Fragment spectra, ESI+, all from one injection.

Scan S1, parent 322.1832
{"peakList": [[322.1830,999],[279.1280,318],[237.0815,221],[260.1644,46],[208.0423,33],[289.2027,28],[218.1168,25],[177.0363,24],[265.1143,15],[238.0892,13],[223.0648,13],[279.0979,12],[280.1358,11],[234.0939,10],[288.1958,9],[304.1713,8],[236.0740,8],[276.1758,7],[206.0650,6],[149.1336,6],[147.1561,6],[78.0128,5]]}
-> Ion formula probably C18H28NO2S+. Estimated probability 0.53. Retention time: 5.9 min.

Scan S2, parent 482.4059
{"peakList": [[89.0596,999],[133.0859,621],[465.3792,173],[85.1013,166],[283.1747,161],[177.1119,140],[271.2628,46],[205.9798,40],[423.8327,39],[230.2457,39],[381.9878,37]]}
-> Fragment formulas: 465.3792 C25H53O7+, 283.1747 C12H27O7+, 85.1013 C6H13+. Ion C25H56NO7+, likely [M+NH4]+ of C25H52O7; structure open. Class: Organooxygen compounds. Estimated probability 0.97. Retention time: 5.6 min.
Structure candidates for C25H52O7 [M+NH4]+, most likely first: CCCCCCCCCCCCCOCCOCCOCCOCCOCCOCCO, p=0.30; CC(C)CCCCCCCCCCOCCOCCOCCOCCOCCOCCO, p=0.09; not listed, p=0.61

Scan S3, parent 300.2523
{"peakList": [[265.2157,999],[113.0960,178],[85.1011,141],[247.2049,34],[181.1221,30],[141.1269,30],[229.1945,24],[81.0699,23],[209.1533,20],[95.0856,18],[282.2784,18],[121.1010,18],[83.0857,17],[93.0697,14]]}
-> Assigned ions: 265.2157 C17H29O2+, 113.0960 C7H13O+. The ion is C17H34NO3+. Estimated probability 0.98. Retention time: 5.3 min.

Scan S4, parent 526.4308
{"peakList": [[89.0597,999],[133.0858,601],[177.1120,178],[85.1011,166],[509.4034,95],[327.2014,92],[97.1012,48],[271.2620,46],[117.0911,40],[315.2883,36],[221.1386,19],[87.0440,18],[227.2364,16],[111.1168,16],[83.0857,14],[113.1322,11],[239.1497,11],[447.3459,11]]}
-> Main product ions: 509.4034 C27H57O8+, 327.2014 C14H31O8+, 85.1011 C6H13+. Ion C27H60NO8+, likely [M+NH4]+ of C27H56O8; structure open. Estimated probability 0.96. Retention time: 5.6 min.
Structure candidates for C27H56O8 [M+NH4]+, most likely first: CCCCCCCCCCCCCOCCOCCOCCOCCOCCOCCOCCO, p=0.19; CCCCCCCCCCCC(C)OCCOCCOCCOCCOCCOCCOCCO (in silico), p=0.10; not listed, p=0.71

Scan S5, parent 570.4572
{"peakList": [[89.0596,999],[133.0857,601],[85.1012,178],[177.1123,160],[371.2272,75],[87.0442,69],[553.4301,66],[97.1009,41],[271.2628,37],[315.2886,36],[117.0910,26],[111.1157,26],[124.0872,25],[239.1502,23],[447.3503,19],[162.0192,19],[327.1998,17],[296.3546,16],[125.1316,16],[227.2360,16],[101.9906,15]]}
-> Assigned ions: 133.0857 C6H13O3+, 89.0596 C4H9O2+, 85.1012 C6H13+. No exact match. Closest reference: Polidocanol, CCCCCCCCCCCCOCCOCCOCCOCCOCCOCCOCCOCCOCCO ([M+NH4]+ 600.4681), shifted by -30.0106 (-CH2O). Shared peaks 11, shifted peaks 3. That gives C29H60O9 ([M+NH4]+). The formula is firmer than the structure. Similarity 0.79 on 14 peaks. Retention time: 5.6 min.

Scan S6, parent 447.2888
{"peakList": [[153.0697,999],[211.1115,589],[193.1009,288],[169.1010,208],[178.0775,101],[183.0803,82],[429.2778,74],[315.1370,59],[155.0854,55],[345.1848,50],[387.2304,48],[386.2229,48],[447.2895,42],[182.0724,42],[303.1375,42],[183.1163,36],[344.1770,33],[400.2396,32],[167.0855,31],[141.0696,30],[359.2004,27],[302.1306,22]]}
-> Assigned ions: 211.1115 C15H15O+, 193.1009 C15H13+, 153.0697 C12H9+. The ion is best explained as C30H39O3+. Retention time: 5.4 min.

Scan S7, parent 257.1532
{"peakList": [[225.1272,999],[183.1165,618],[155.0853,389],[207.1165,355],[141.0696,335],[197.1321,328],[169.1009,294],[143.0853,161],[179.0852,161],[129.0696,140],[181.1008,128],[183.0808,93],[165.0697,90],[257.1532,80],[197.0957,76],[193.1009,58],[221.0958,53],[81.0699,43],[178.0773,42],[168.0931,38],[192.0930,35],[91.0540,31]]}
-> Fragment formulas: 225.1272 C16H17O+, 183.1165 C14H15+, 155.0853 C12H11+. The ion is C17H21O2+. Estimated probability 0.99. Retention time: 5.2 min.

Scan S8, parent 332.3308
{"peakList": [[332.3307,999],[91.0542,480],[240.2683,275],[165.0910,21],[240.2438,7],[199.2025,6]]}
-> Fragments: 240.2683 C16H34N+, 91.0542 C7H7+. [M]+ of C23H42N: Benzyl-dimethyl-tetradecylammonium, CCCCCCCCCCCCCC[N+](C)(C)Cc1ccccc1, or an isomer much like it. Estimated probability 0.97. Retention time: 5.6 min.
Structure candidates for C23H42N [M]+, most likely first: Benzyl-dimethyl-tetradecylammonium, CCCCCCCCCCCCCC[N+](C)(C)Cc1ccccc1, p=0.97; not listed, p=0.03

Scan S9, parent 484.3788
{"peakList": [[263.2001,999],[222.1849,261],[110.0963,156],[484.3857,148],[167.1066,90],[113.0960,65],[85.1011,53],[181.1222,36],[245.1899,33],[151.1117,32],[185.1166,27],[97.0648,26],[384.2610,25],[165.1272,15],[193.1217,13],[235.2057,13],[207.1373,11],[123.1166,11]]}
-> Fragment formulas: 263.2001 C17H27O2+, 222.1849 C14H24NO+, 167.1066 C10H15O2+, 113.0960 C7H13O+, 110.0963 C7H12N+, 85.1011 C6H13+. Ion formula probably C31H50NO3+. Estimated probability 0.64. Retention time: 6.1 min.

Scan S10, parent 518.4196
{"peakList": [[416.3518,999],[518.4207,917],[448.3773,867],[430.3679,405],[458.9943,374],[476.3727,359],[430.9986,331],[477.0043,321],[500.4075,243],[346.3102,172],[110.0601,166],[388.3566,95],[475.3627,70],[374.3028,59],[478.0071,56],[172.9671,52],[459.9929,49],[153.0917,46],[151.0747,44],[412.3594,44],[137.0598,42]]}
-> Fragments: 500.4075 C32H54NO3+, 476.3727 C29H50NO4+, 448.3773 C28H50NO3+, 430.3679 C28H48NO2+, 416.3518 C27H46NO2+, 346.3102 C23H40NO+. Ion formula probably C32H56NO4+. Estimated probability 0.87. Retention time: 6.4 min.

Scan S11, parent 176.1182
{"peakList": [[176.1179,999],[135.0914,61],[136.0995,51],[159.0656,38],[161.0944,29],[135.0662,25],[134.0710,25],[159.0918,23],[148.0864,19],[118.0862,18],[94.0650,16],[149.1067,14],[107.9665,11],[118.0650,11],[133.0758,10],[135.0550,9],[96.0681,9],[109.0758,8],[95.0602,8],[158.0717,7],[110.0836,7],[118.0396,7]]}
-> Peaks explained: 159.0918 C10H11N2+, 148.0864 C8H10N3+, 135.0914 C8H11N2+, 134.0710 C7H8N3+. The ion is C10H14N3+. Estimated probability 0.95. Retention time: 7.7 min.

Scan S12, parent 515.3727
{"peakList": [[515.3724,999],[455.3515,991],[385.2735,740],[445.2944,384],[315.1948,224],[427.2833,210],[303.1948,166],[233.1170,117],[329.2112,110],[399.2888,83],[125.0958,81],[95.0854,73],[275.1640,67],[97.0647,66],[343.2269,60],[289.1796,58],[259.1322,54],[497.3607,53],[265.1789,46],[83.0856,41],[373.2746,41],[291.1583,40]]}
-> Peaks explained: 455.3515 C30H47O3+, 445.2944 C27H41O5+, 427.2833 C27H39O4+, 385.2735 C25H37O3+, 315.1948 C20H27O3+, 303.1948 C19H27O3+. The ion is C32H51O5+. Estimated probability 0.96. Retention time: 5.8 min.

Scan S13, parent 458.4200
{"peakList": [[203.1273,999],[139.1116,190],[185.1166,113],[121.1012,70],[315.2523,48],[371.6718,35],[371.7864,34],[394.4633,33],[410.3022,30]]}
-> Assigned ions: 203.1273 C10H19O4+, 185.1166 C10H17O3+, 139.1116 C9H15O+, 121.1012 C9H13+. Ion formula probably C27H56NO4+. Estimated probability 0.81. Retention time: 6.4 min.

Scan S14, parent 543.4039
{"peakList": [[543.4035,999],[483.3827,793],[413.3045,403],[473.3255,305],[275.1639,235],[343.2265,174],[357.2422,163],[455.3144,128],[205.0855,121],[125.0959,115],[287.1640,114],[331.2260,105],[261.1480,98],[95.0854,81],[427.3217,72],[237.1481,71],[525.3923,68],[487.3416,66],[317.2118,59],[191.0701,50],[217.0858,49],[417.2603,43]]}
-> The ion is C34H55O5+. Estimated probability 0.97. Retention time: 5.9 min.

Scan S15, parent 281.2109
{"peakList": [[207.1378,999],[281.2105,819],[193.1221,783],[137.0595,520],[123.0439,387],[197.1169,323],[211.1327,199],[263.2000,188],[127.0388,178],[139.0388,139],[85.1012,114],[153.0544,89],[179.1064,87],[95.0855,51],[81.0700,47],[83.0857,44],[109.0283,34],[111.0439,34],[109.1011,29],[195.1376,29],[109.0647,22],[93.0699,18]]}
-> Main product ions: 207.1378 C13H19O2+, 193.1221 C12H17O2+, 137.0595 C8H9O2+. The ion is C17H29O3+. Estimated probability 1.00. Retention time: 5.3 min.

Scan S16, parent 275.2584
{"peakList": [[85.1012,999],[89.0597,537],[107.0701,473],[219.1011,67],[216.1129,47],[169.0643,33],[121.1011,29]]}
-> Peaks explained: 107.0701 C4H11O3+, 85.1012 C6H13+. Ion C16H35O3+, likely [M+H]+ of C16H34O3; structure open. Estimated probability 0.99. Retention time: 5.4 min.
Structure candidates for C16H34O3 [M+H]+, most likely first: 2-(2-dodecoxyethoxy)ethanol, CCCCCCCCCCCCOCCOCCO, p=0.30; not listed, p=0.70

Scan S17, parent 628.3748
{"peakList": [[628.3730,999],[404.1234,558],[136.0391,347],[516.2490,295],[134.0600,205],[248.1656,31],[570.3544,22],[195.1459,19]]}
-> Assigned ions: 516.2490 C30H34N3O5+, 404.1234 C22H18N3O5+, 136.0391 C7H6NO2+. Putatively Bemotrizinol (C38H49N3O5, [M+H]+): CCCCC(CC)COc1ccc(-c2nc(-c3ccc(OC)cc3)nc(-c3ccc(OCC(CC)CCCC)cc3O)n2)c(O)c1. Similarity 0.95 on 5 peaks. Retention time: 6.7 min.

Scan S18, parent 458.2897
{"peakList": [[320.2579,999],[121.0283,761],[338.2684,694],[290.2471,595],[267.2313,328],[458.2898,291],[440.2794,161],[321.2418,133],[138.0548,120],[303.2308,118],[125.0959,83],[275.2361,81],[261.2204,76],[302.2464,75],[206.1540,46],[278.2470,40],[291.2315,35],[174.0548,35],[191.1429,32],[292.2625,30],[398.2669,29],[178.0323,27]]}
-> Fragments: 440.2794 C27H38NO4+, 338.2684 C20H36NO3+, 320.2579 C20H34NO2+, 290.2471 C19H32NO+, 267.2313 C17H31O2+, 121.0283 C7H5O2+. The ion is C27H40NO5+. Estimated probability 0.99. Retention time: 5.5 min.

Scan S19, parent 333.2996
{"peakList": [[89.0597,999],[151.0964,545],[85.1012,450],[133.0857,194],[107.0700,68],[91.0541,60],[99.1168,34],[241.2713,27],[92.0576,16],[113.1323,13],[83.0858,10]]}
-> Fragments: 151.0964 C6H15O4+, 85.1012 C6H13+. The ion is C19H41O4+. Class: Organooxygen compounds. Estimated probability 1.00. Retention time: 5.5 min.

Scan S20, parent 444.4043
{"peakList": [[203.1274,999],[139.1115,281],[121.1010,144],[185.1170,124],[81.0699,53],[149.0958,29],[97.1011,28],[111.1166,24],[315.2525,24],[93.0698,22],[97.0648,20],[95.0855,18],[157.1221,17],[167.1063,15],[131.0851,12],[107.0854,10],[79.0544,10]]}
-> Assigned ions: 203.1274 C10H19O4+, 139.1115 C9H15O+. The ion is C26H54NO4+. Estimated probability 1.00. Retention time: 6.4 min.

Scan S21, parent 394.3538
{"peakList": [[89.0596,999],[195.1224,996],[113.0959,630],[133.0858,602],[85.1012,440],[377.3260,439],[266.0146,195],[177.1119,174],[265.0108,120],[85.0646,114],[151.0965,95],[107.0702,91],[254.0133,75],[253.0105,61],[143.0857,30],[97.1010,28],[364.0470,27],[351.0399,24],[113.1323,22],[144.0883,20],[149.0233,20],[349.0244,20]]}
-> Fragments: 377.3260 C21H45O5+, 195.1224 C8H19O5+, 151.0965 C6H15O4+, 113.0959 C7H13O+, 85.1012 C6H13+, 85.0646 C5H9O+. Ion C21H48NO5+, likely [M+NH4]+ of C21H44O5; structure open. Estimated probability 0.90. Retention time: 5.5 min.
Structure candidates for C21H44O5 [M+NH4]+, most likely first: 2-[2-[2-(2-tridecoxyethoxy)ethoxy]ethoxy]ethanol, CCCCCCCCCCCCCOCCOCCOCCOCCO, p=0.13; 2-[2-[2-(2-tridecan-7-yloxyethoxy)ethoxy]ethoxy]ethanol, CCCCCCC(CCCCCC)OCCOCCOCCOCCO, p=0.06; CCCCCCCCCCCC(C)OCCOCCOCCOCCO (in silico), p=0.04; not listed, p=0.77

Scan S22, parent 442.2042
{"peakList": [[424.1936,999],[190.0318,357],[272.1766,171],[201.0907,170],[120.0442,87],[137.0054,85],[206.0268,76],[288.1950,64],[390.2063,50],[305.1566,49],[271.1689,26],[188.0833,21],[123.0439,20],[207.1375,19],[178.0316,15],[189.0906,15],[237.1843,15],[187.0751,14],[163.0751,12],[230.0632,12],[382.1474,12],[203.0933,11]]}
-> The ion is C25H32NO4S+. Another ion of the same compound would help confirm this. Estimated probability 0.90. Retention time: 5.4 min.

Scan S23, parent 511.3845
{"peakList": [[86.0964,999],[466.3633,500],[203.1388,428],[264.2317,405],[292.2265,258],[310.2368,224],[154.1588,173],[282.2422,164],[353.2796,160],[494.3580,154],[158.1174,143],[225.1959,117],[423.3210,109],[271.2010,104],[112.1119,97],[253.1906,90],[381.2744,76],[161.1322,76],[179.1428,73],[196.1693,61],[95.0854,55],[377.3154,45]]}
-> Fragment formulas: 466.3633 C26H48N3O4+, 203.1388 C9H19N2O3+, 86.0964 C5H12N+. Ion C27H51N4O5+, likely [M+NH4]+ of C27H47N3O5; structure open. Estimated probability 0.97. Retention time: 5.3 min.

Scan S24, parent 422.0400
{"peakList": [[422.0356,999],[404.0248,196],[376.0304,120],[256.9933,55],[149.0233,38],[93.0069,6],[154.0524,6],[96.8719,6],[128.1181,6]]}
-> Unassigned. Retention time: 6.0 min.

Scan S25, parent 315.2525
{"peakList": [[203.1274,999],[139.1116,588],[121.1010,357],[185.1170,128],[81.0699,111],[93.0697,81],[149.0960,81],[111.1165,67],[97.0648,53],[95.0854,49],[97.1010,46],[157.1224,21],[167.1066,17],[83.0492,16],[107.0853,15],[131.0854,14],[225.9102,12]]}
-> Neutral formula C18H34O4 ([M+H]+); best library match Dibutyl sebacate, SMILES O=C(CCCCCCCCC(=O)OCCCC)OCCCC. Isomers are not excluded. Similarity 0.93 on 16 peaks. Retention time: 6.4 min.

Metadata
Sample origin: Pseudomonas
Acquired on: Q Exactive
Preparation in this study: Crude Pseudomonas extract fractionated by SPE (20-100%) and numbered chromatographic fractions; LC-MS/MS on a Q Exactive.
Fraction: 17
Data set: Fractions Pseudomonas
Keywords: Bioactivity guided fractionation
MassIVE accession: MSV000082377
